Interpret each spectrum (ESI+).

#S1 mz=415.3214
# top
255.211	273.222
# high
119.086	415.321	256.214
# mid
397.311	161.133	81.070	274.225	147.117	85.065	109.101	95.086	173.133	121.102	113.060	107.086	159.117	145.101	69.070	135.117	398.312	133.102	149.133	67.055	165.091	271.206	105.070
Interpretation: Peaks explained: 273.222 C19H29O+, 255.211 C19H27+, 119.086 C9H11+. Composition C27H43O3+; not identified further. Eluted at 5.9 min.

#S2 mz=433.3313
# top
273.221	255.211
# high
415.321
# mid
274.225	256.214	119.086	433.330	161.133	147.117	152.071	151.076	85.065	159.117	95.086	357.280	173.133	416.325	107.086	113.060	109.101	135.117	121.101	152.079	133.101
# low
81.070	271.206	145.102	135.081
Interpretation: Fragment formulas: 273.221 C19H29O+, 255.211 C19H27+. Ion C27H45O4+, likely [M+H]+ of C27H44O4; structure open. Eluted at 5.9 min.

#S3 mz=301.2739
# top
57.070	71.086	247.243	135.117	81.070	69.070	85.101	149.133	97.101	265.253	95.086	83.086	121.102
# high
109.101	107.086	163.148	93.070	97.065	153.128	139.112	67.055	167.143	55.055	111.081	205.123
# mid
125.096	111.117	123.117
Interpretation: Peaks explained: 71.086 C5H11+, 57.070 C4H9+. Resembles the [M+H]+ spectrum of 16-hydroxypalmitic acid (O=C(O)CCCCCCCCCCCCCCCO, m/z 273.2424); the precursor differs by +C2H4. Ion C18H37O3+, neutral C18H36O3. Reads as C2H4 more (chain two carbons longer, or two methyls). Eluted at 6.0 min.

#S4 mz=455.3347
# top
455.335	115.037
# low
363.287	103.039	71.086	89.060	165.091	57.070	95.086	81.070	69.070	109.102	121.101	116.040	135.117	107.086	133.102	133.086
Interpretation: Assigned ions: 363.287 C21H40NaO3+, 115.037 C3H8NaO3+. Ion C24H48NaO6+, likely [M+Na]+ of C24H48O6; structure open. Eluted at 6.0 min.

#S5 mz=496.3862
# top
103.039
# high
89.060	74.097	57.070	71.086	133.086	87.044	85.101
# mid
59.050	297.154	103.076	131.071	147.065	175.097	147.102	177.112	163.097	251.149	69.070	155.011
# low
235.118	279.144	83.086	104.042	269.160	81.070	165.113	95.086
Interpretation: Fragment formulas: 133.086 C6H13O3+, 103.039 C4H7O3+, 89.060 C4H9O2+, 87.044 C4H7O2+, 71.086 C5H11+, 57.070 C4H9+. Composition C25H54NO8+; not identified further. Likely class: Carboxylic acids and derivatives. Eluted at 6.2 min.

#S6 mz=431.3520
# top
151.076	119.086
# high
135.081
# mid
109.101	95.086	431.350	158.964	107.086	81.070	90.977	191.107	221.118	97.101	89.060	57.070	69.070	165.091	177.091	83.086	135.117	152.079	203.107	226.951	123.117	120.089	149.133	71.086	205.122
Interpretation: Peaks explained: 151.076 C9H11O2+, 135.081 C9H11O+, 119.086 C9H11+, 109.101 C8H13+. Ion C28H47O3+, likely [M+H]+ of C28H46O3; structure open. Likely class: Prenol lipids. Eluted at 6.2 min.

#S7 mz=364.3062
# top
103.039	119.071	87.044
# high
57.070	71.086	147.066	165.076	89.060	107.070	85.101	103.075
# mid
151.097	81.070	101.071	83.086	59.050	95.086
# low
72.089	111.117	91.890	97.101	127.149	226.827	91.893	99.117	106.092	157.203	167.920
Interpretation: Ion C19H42NO5+, likely [M+NH4]+ of C19H38O5; structure open. Eluted at 6.2 min.
Structure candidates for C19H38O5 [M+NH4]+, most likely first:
2-[2-(2-tridecoxyethoxy)ethoxy]acetic acid, CCCCCCCCCCCCCOCCOCCOCC(=O)O (36%)
something else (64%)

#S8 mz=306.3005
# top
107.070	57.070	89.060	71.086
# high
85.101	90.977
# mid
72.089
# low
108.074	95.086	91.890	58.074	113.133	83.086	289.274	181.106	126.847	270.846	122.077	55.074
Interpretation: Main product ions: 107.070 C4H11O3+, 95.086 C7H11+, 85.101 C6H13+, 71.086 C5H11+, 57.070 C4H9+. Ion C17H40NO3+, likely [M+NH4]+ of C17H36O3; structure open. Eluted at 6.3 min.
Structure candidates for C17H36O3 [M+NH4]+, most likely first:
2-(2-tridecoxyethoxy)ethanol, CCCCCCCCCCCCCOCCOCCO (16%)
something else (84%)

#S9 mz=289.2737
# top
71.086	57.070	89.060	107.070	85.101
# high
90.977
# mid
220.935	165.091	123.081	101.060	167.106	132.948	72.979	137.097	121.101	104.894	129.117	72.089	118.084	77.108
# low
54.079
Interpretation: Fragments: 121.101 C9H13+, 107.070 C4H11O3+, 101.060 C5H9O2+, 85.101 C6H13+, 71.086 C5H11+, 57.070 C4H9+. Ion C17H37O3+, likely [M+H]+ of C17H36O3; structure open. Eluted at 6.3 min.
Structure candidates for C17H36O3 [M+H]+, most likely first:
2-(2-tridecoxyethoxy)ethanol, CCCCCCCCCCCCCOCCOCCO (27%)
something else (73%)

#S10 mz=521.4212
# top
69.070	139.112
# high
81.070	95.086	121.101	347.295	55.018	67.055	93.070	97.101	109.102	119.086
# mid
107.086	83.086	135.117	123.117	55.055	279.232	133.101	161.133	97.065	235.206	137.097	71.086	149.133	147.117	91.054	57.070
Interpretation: Peaks explained: 139.112 C9H15O+, 95.086 C7H11+, 81.070 C6H9+, 69.070 C5H9+. Ion C32H57O5+, likely [M+H]+ of C32H56O5; structure open. Eluted at 6.4 min.

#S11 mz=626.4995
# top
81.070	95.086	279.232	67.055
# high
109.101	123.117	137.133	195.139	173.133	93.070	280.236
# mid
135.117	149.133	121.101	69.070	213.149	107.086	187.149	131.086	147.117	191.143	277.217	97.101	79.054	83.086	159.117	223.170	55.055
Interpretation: Peaks explained: 279.232 C18H31O2+, 95.086 C7H11+, 81.070 C6H9+, 67.055 C5H7+. Ion C36H68NO7+, likely [M+NH4]+ of C36H64O7; structure open. Likely class: Fatty Acyls. Eluted at 6.4 min.

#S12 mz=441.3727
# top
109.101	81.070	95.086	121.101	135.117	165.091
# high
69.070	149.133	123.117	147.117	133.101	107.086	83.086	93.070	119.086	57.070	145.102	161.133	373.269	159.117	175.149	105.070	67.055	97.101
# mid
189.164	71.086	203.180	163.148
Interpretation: Assigned ions: 109.101 C8H13+, 81.070 C6H9+. Composition C30H49O2+; not identified further. Eluted at 6.5 min.

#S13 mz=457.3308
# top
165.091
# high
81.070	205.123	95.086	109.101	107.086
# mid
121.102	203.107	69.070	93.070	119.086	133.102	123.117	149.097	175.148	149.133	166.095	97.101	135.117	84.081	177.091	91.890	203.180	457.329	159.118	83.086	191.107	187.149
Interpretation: Composition C29H45O4+; not identified further. Eluted at 6.5 min.

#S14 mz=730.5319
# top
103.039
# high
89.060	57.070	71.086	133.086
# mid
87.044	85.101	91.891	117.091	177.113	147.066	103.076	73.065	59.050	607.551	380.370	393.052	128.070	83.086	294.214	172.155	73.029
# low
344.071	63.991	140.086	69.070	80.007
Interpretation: Fragment formulas: 133.086 C6H13O3+, 103.039 C4H7O3+, 89.060 C4H9O2+, 87.044 C4H7O2+, 71.086 C5H11+, 57.070 C4H9+. Ion C36H76NO13+, likely [M+NH4]+ of C36H72O13; structure open. Likely class: Carboxylic acids and derivatives. Eluted at 6.6 min.
Structure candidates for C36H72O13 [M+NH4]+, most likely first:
CCCCCCCCCCCCCCOCCOCCOCCOCCOCCOCCOCCOCCOCCOCCOCC(=O)O (30%)
CCCCCCCCCCOCCOCCOCCOCCOCCOCCOCCOCCOCCOCCOCC(=O)OC(C)(C)C (14%)
something else (56%)

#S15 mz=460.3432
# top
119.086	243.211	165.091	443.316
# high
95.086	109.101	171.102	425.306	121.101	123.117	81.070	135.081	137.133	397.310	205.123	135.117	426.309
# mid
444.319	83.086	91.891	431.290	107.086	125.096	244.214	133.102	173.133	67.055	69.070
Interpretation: Main product ions: 443.316 C28H43O4+, 243.211 C18H27+, 165.091 C10H13O2+, 119.086 C9H11+. Ion C28H46NO4+, likely [M+NH4]+ of C28H42O4; structure open. Eluted at 6.6 min.

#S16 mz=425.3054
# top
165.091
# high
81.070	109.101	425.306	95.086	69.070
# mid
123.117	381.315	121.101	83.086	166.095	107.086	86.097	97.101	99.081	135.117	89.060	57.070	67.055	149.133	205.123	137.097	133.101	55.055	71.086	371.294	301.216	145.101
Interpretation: Assigned ions: 165.091 C10H13O2+, 123.117 C9H15+, 109.101 C8H13+, 95.086 C7H11+, 81.070 C6H9+, 69.070 C5H9+. Level 4: C28H41O3+. Possibly an in-source product of S15. Eluted at 6.6 min.

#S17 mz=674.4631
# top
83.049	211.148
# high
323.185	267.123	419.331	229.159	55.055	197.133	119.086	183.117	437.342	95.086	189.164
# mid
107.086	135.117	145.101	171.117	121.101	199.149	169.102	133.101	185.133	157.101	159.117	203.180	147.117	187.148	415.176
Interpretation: Assigned ions: 211.148 C16H19+, 83.049 C5H7O+. Ion C39H64NO8+, likely [M+NH4]+ of C39H60O8; structure open. Eluted at 6.7 min.
Structure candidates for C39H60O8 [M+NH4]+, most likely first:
CC=CC(=O)OCC12C(O)CC3(C)C(=CCC4C5(C)CCC(O)C(C)(COC(=O)C(C)=CC)C5CCC43C)C1CC(C)(C)C(O)C2O (6%)
CC=C(C)C(=O)OC1C(O)C(C)(C)CC2C3=CCC4C5(C)CCC(O)C(C)(C)C5CCC4(C)C3(C)CC(OC(C)=O)C21COC(C)=O (5%)
CC=C(C)C(=O)OC1C(OC(C)=O)C2(CO)C(OC(C)=O)CC3(C)C(=CCC4C5(C)CCC(O)C(C)(C)C5CCC43C)C2CC1(C)C (in silico) (5%)
CC=C(C)C(=O)OC1C(OC(=O)C(C)=CC)C2(CO)C(CC1(C)C)C1=CCC3C4(C)CCC(O)C(C)C4CCC3(C)C1(C)C(O)C2O (3%)
something else (81%)

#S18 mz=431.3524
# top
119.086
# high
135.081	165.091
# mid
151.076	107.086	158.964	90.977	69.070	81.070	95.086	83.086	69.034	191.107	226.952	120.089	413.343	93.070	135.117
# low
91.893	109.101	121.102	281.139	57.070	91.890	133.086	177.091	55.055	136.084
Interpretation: Assigned ions: 165.091 C10H13O2+, 151.076 C9H11O2+, 135.081 C9H11O+, 119.086 C9H11+. Composition C28H47O3+; not identified further. Eluted at 6.7 min.

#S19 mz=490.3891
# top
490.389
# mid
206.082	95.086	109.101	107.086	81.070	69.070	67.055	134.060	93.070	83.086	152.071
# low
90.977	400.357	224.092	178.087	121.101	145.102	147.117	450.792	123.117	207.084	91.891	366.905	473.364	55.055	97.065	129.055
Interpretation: Fragments: 206.082 C11H12NO3+, 109.101 C8H13+, 107.086 C8H11+, 95.086 C7H11+, 81.070 C6H9+, 69.070 C5H9+. Composition C30H52NO4+; not identified further. Eluted at 6.7 min.
Structure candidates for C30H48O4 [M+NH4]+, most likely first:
Hederagenin, CC1(C)CCC2(C(=O)O)CCC3(C)C(=CCC4C5(C)CCC(O)C(C)(CO)C5CCC43C)C2C1 (14%)
something else (86%)

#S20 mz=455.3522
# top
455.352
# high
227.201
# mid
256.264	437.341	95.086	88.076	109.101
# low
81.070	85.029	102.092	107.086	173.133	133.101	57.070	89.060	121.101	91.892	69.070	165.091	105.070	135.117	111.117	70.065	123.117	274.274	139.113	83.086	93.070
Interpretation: Main product ions: 437.341 C30H45O2+, 227.201 C14H27O2+. Composition C30H47O3+; not identified further. Eluted at 6.7 min.

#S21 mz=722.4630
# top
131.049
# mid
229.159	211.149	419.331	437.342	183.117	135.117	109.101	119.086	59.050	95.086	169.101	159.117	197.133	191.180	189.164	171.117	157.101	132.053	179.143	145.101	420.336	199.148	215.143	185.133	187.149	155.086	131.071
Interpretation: Fragment formulas: 419.331 C30H43O+, 229.159 C16H21O+, 211.149 C16H19+, 131.049 C9H7O+. Ion C43H64NO8+, likely [M+NH4]+ of C43H60O8; structure open. Eluted at 6.8 min.

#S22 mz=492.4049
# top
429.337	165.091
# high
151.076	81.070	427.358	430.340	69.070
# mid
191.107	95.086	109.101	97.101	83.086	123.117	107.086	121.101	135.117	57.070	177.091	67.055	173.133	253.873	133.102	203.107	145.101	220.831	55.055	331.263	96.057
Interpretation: Fragment formulas: 429.337 C28H45O3+, 165.091 C10H13O2+. Ion formula probably C30H54NO4+. Eluted at 6.8 min.

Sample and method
Species: Homo sapiens
Mass spectrometer: Q Exactive
Study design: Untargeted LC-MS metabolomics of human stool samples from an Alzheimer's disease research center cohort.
Sample: material: stool
Title: U19 Stanford ADRC Samples
Tags: metabolomics, stool samples
